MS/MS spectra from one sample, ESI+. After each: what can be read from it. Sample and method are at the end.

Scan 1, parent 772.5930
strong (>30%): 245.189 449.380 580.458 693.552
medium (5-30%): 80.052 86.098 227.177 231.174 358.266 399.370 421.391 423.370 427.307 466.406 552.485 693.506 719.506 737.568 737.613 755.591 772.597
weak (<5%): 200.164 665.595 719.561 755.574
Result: Unknown. RT = 9.9 min

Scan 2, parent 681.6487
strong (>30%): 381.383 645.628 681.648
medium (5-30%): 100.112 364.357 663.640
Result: Ion C42H85N2O4+, likely [M+H]+ of C42H84N2O4; structure open. Likely class: Fatty Acyls. Estimated probability 0.98. RT = 9.7 min.
Chance of each structure for C42H84N2O4 [M+H]+: CCCCCCC(O)CCCCCCCCCCC(=O)NCCCCCCNC(=O)CCCCCCCCCCC(O)CCCCCC (0.46) | CCCCCCCCC(O)CCCCCCCCC(=O)NCCCCCCNC(=O)CCCCCCCCC(O)CCCCCCCC (0.05) | something else (0.49)
Peak assignments: 681.648: precursor | 663.640: C42H83N2O3+ (H2O lost) | 645.628: C42H81N2O2+ (2 H2O lost) | 381.383: C24H49N2O+ | 364.357: C24H46NO+ | 100.112: C6H14N+

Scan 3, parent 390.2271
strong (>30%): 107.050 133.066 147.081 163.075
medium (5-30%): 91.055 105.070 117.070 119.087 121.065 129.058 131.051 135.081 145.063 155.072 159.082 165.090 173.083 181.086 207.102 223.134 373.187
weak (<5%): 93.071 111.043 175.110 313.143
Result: Composition C22H32NO5+; not identified further. Estimated probability 0.99. RT = 9.9 min.
Peak assignments: 313.143: C19H21O4+ (C3H11NO lost) | 223.134: C13H19O3+ | 207.102: C12H15O3+ | 181.086: C10H13O3+ | 175.110: C12H15O+ | 165.090: C10H13O2+ | 163.075: C10H11O2+ | 159.082: C11H11O+ | 155.072: C8H11O3+ | 147.081: C10H11O+ | 145.063: C10H9O+ | 135.081: C9H11O+ | 133.066: C9H9O+ | 131.051: C9H7O+ | 121.065: C8H9O+ | 119.087: C9H11+ | 117.070: C9H9+ | 111.043: C6H7O2+ | 107.050: C7H7O+ | 105.070: C8H9+ | 93.071: C7H9+ | 91.055: C7H7+

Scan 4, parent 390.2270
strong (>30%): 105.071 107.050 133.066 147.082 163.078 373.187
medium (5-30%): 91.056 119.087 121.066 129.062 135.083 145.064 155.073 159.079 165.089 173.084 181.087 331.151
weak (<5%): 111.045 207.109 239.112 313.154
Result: Composition C22H32NO5+; not identified further. Estimated probability 0.99. RT = 9.9 min.
Peak assignments: 331.151: C19H23O5+ (C3H9N lost) | 181.087: C10H13O3+ | 159.079: C11H11O+ | 147.082: C10H11O+ | 145.064: C10H9O+ | 133.066: C9H9O+ | 121.066: C8H9O+ | 119.087: C9H11+ | 111.045: C6H7O2+ | 107.050: C7H7O+ | 105.071: C8H9+

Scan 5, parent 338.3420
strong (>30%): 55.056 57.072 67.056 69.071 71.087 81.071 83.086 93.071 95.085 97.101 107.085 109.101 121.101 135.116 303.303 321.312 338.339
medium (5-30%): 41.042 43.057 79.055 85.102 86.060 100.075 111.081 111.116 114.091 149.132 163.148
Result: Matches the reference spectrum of FA 22:1 amide: C22H43NO, ion [M+H]+. (fatty acid amide). RT = 9.8 min.
Peak assignments: 338.339: precursor | 321.312: C22H41O+ (NH3 lost) | 303.303: C22H39+ (H2O + NH3 lost) | 163.148: C12H19+ | 149.132: C11H17+ | 135.116: C10H15+ | 121.101: C9H13+ | 114.091: C6H12NO+ | 111.116: C8H15+ | 111.081: C7H11O+ | 109.101: C8H13+ | 107.085: C8H11+ | 100.075: C5H10NO+ | 97.101: C7H13+ | 95.085: C7H11+ | 93.071: C7H9+ | 86.060: C4H8NO+ | 85.102: C6H13+ | 83.086: C6H11+ | 81.071: C6H9+ | 79.055: C6H7+ | 71.087: C5H11+ | 69.071: C5H9+ | 67.056: C5H7+

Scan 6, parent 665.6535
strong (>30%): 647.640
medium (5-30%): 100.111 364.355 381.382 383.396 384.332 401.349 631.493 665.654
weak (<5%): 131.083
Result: Ion C42H85N2O3+, likely [M+H]+ of C42H84N2O3; structure open. Likely class: Fatty Acyls. Estimated probability 0.96. RT = 9.9 min.
Chance of each structure for C42H84N2O3 [M+H]+: CCCCCCCCCCCCCCCCCC(=O)NCCCCCCNC(=O)CCCCCCCCCCC(O)CCCCCC (in silico) (0.16) | CCCCCCCCCCCCCCCCCC(=O)NCCCCCCNC(=O)CC(O)CCCCCCCCCCCCCCC (in silico) (0.04) | something else (0.80)
Peak assignments: 665.654: precursor | 647.640: C42H83N2O2+ (H2O lost) | 383.396: C24H51N2O+ | 381.382: C24H49N2O+ | 364.355: C24H46NO+ | 131.083: C5H11N2O2+ | 100.111: C6H14N+

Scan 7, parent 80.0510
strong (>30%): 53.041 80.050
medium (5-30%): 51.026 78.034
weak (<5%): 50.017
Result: Unknown. RT = 9.7 min

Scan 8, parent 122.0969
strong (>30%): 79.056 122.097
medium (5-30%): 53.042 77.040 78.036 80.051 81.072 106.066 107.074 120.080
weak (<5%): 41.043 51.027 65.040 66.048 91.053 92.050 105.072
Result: Ion C8H12N+, likely [M+H]+ of C8H11N; structure open. Likely class: Pyridines and derivatives. Estimated probability 0.99. RT = 9.9 min.
Chance of each structure for C8H11N [M+H]+: 2,4,6-Trimethylpyridine, Cc1cc(C)nc(C)c1 (0.28) | 2,3,6-trimethylpyridine, Cc1ccc(C)c(C)n1 (0.06) | 2,3,5-Trimethylpyridine, Cc1cnc(C)c(C)c1 (0.04) | something else (0.62)
Peak assignments: 122.097: precursor | 106.066: C7H8N+ (CH4 lost) | 92.050: C6H6N+ (C2H6 lost) | 91.053: C7H7+ (CH5N lost) | 81.072: C6H9+ (C2H3N lost) | 80.051: C5H6N+ (C3H6 lost) | 79.056: C6H7+ (C2H5N lost)

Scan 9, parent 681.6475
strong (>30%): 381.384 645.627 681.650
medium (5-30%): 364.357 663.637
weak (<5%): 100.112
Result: Ion C42H85N2O4+, likely [M+H]+ of C42H84N2O4; structure open. Likely class: Fatty Acyls. Estimated probability 0.98. RT = 9.9 min.
Chance of each structure for C42H84N2O4 [M+H]+: CCCCCCC(O)CCCCCCCCCCC(=O)NCCCCCCNC(=O)CCCCCCCCCCC(O)CCCCCC (0.46) | CCCCCCCCC(O)CCCCCCCCC(=O)NCCCCCCNC(=O)CCCCCCCCC(O)CCCCCCCC (0.05) | something else (0.49)
Peak assignments: 681.650: precursor | 663.637: C42H83N2O3+ (H2O lost) | 645.627: C42H81N2O2+ (2 H2O lost) | 381.384: C24H49N2O+ | 364.357: C24H46NO+ | 100.112: C6H14N+

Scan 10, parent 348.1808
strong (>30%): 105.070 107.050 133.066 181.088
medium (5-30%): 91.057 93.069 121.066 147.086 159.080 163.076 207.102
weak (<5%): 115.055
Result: Composition C19H26NO5+; not identified further. Estimated probability 1.00. RT = 9.7 min.
Peak assignments: 207.102: C12H15O3+ | 163.076: C10H11O2+ | 159.080: C11H11O+ | 133.066: C9H9O+ | 121.066: C8H9O+ | 115.055: C9H7+ | 107.050: C7H7O+ | 105.070: C8H9+ | 93.069: C7H9+

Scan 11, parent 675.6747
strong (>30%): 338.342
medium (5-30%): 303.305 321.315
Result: Composition C44H87N2O2+; not identified further. Estimated probability 0.98. RT = 9.8 min.
Peak assignments: 338.342: C22H44NO+ | 321.315: C22H41O+ | 303.305: C22H39+

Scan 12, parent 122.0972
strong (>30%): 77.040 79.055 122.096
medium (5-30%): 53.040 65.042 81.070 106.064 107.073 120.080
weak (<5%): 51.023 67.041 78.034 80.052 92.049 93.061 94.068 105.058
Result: Ion C8H12N+, likely [M+H]+ of C8H11N; structure open. Likely class: Pyridines and derivatives. Estimated probability 1.00. RT = 9.7 min.
Chance of each structure for C8H11N [M+H]+: 2,4,6-Trimethylpyridine, Cc1cc(C)nc(C)c1 (0.28) | 2,3,6-trimethylpyridine, Cc1ccc(C)c(C)n1 (0.06) | 2,3,5-Trimethylpyridine, Cc1cnc(C)c(C)c1 (0.04) | something else (0.62)
Peak assignments: 122.096: precursor | 106.064: C7H8N+ (CH4 lost) | 92.049: C6H6N+ (C2H6 lost) | 81.070: C6H9+ (C2H3N lost) | 79.055: C6H7+ (C2H5N lost) | 78.034: C5H4N+ (C3H8 lost) | 77.040: C6H5+ (C2H7N lost) | 51.023: C4H3+ (C4H9N lost)

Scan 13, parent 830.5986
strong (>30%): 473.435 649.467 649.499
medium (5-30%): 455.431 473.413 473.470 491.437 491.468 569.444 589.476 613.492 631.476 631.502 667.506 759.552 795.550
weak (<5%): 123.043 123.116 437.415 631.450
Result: Unknown. RT = 9.8 min

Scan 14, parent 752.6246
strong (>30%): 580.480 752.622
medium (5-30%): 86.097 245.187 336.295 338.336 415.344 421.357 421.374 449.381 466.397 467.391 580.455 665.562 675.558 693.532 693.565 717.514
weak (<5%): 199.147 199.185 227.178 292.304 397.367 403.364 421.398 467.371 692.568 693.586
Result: No confident match or formula. RT = 9.9 min

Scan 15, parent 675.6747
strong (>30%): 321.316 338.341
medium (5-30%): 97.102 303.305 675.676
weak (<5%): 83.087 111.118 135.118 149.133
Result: Composition C44H87N2O2+; not identified further. Estimated probability 0.98. RT = 9.8 min.
Peak assignments: 675.676: precursor | 338.341: C22H44NO+ | 321.316: C22H41O+ | 303.305: C22H39+ | 149.133: C11H17+ | 135.118: C10H15+ | 111.118: C8H15+ | 97.102: C7H13+ | 83.087: C6H11+

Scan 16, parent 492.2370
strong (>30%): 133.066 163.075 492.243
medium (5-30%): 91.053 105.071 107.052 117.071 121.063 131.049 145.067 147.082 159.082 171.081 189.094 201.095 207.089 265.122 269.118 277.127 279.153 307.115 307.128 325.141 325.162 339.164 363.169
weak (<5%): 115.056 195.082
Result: Composition C29H34NO6+; not identified further. Estimated probability 0.99. RT = 9.9 min.
Peak assignments: 492.243: precursor | 325.141: C20H21O4+ | 307.115: C16H19O6+ | 269.118: C17H17O3+ | 265.122: C18H17O2+ | 195.082: C14H11O+ | 171.081: C12H11O+ | 163.075: C10H11O2+ | 147.082: C10H11O+ | 145.067: C10H9O+ | 133.066: C9H9O+ | 131.049: C9H7O+ | 121.063: C8H9O+ | 117.071: C9H9+ | 105.071: C8H9+ | 91.053: C7H7+

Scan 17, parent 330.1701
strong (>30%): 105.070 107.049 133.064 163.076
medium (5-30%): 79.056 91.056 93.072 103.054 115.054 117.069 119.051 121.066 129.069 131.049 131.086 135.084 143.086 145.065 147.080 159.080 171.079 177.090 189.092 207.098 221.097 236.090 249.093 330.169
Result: Tentative: 2,2`-{Methylenebis[(4,1-phenylene)oxymethylene]}bis(oxirane) (C19H20O4, [M+NH4]+), c1cc(OCC2CO2)ccc1Cc1ccc(OCC2CO2)cc1, or a close isomer. RT = 9.7 min.
Peak assignments: 330.169: precursor | 249.093: C17H13O2+ (C2H11NO2 lost) | 221.097: C16H13O+ | 189.092: C12H13O2+ | 171.079: C12H11O+ | 163.076: C10H11O2+ | 159.080: C11H11O+ | 147.080: C10H11O+ | 145.065: C10H9O+ | 143.086: C11H11+ | 133.064: C9H9O+ | 129.069: C10H9+ | 121.066: C8H9O+ | 117.069: C9H9+ | 115.054: C9H7+ | 107.049: C7H7O+ | 103.054: C8H7+ | 93.072: C7H9+ | 79.056: C6H7+

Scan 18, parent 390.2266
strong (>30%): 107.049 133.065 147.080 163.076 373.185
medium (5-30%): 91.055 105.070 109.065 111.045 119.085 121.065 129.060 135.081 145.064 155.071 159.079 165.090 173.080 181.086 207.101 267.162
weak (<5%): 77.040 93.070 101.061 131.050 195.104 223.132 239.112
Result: Composition C22H32NO5+; not identified further. Estimated probability 0.99. RT = 9.7 min.
Peak assignments: 223.132: C13H19O3+ | 207.101: C12H15O3+ | 181.086: C10H13O3+ | 173.080: C8H13O4+ | 165.090: C10H13O2+ | 163.076: C10H11O2+ | 155.071: C8H11O3+ | 147.080: C10H11O+ | 145.064: C10H9O+ | 135.081: C9H11O+ | 133.065: C9H9O+ | 131.050: C9H7O+ | 121.065: C8H9O+ | 119.085: C9H11+ | 111.045: C6H7O2+ | 109.065: C7H9O+ | 107.049: C7H7O+ | 105.070: C8H9+ | 101.061: C5H9O2+ | 93.070: C7H9+ | 91.055: C7H7+ | 77.040: C6H5+

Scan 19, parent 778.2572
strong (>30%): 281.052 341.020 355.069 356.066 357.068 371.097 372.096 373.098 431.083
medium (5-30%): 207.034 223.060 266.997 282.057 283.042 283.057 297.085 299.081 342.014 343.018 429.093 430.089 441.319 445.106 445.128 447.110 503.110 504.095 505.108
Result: Not annotated. RT = 9.8 min

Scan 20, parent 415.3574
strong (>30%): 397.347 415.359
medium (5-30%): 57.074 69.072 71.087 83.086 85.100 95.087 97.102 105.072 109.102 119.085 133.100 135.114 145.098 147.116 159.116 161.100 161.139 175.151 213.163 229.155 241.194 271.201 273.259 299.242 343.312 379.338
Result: Composition C28H47O2+; not identified further. Likely class: Steroids and steroid derivatives. Estimated probability 0.97. RT = 9.9 min.
Chance of each structure for C28H46O2 [M+H]+: C=C1C(=CC=C2CCCC3(C)C2CCC3C(C)CCC(C)C(C)C)CC(O)CC1O (0.04) | zymosterol intermediate 1a, CC(C)=CCCC(C)C1CCC2C3=C(CCC21C)C1(C)CCC(O)C(CO)C1CC3 (0.04) | CC(C)CCCC(C)C1CCC2C3C(C=O)C=C4CC(O)CCC4(C)C3CCC12C (0.03) | something else (0.89)
Peak assignments: 415.359: precursor | 397.347: C28H45O+ (H2O lost) | 379.338: C28H43+ (2 H2O lost) | 273.259: C20H33+ | 241.194: C18H25+ | 213.163: C16H21+ | 159.116: C12H15+ | 147.116: C11H15+ | 133.100: C10H13+ | 119.085: C9H11+ | 109.102: C8H13+ | 97.102: C7H13+ | 85.100: C6H13+ | 83.086: C6H11+ | 71.087: C5H11+

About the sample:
Source given for the study: unidentified soil organisms
MS platform: TripleTOF 5600
Material: soil
Method: positive mode, TripleTOF 5600
Data set: Nitrogen deposition soil samples
